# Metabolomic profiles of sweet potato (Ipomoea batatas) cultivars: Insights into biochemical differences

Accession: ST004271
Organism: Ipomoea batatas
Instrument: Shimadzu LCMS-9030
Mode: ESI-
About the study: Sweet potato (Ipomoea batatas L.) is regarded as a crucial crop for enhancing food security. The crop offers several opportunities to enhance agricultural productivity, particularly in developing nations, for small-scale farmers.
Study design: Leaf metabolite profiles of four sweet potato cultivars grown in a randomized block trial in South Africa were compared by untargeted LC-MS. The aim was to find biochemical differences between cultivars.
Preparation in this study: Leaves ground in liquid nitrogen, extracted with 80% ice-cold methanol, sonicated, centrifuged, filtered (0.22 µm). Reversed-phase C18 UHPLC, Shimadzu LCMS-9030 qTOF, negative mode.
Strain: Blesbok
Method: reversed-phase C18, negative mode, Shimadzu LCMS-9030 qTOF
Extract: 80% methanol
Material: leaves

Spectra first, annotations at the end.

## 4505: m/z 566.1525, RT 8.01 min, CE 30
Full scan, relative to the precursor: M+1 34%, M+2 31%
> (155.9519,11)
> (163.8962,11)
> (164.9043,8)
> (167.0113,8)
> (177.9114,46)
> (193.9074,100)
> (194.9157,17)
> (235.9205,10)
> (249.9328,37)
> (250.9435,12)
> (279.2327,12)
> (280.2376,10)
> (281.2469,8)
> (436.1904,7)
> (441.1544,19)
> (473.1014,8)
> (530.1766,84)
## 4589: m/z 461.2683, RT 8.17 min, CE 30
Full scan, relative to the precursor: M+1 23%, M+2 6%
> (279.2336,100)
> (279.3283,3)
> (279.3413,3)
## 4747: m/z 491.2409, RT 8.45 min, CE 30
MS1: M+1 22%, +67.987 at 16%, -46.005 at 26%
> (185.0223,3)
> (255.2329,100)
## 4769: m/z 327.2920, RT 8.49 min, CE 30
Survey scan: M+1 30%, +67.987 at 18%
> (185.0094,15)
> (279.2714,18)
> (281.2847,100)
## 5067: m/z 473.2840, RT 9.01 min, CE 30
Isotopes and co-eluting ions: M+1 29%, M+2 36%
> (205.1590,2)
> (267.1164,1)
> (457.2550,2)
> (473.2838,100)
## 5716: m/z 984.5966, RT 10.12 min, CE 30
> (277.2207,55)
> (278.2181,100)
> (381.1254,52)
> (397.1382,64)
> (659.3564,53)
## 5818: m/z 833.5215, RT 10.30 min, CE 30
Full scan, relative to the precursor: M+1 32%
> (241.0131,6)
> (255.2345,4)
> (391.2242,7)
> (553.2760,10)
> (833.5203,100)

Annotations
4505 (566.1525): No annotation.
4589 (461.2683): Likely formula C23H43O7P ([M-H]-, ion C23H42O7P-). Confidence 0.98.
Fragment ions: 279.2336: C18H31O2-
Possible structures for C23H43O7P [M-H]- (probability): CCCCCC=CCC=CCCCCCCCC(=O)OCC(O)COP(=O)(O)OCC: 0.50; CCCCCC=CCC=CCCCCCCCC(=O)OC(CO)COP(=O)(O)OCC (in silico): 0.04; not listed: 0.46
4747 (491.2409): Composition C21H41NaO9P-; not identified further. Likely class: Glycerophospholipids. Another ion of the same compound would help confirm this. Confidence 0.93.
Fragment ions: 255.2329: C16H31O2-
4769 (327.2920): Composition C20H39O3-; not identified further. Likely class: Fatty Acyls.
Fragment ions: 281.2847: C19H37O-
5067 (473.2840): Composition C28H42O4P-; not identified further. Confidence 0.99.
Fragment ions: 473.2838: C28H42O4P- (precursor); 267.1164: C14H20O3P-; 205.1590: C14H21O-
5716 (984.5966): No confident match or formula.
5818 (833.5215): [M-H]- of PI 34:2, C43H79O13P. Confidence 0.92.
Fragment ions: 833.5203: C43H78O13P- (precursor); 553.2760: C25H46O11P-; 391.2242: C19H36O6P-
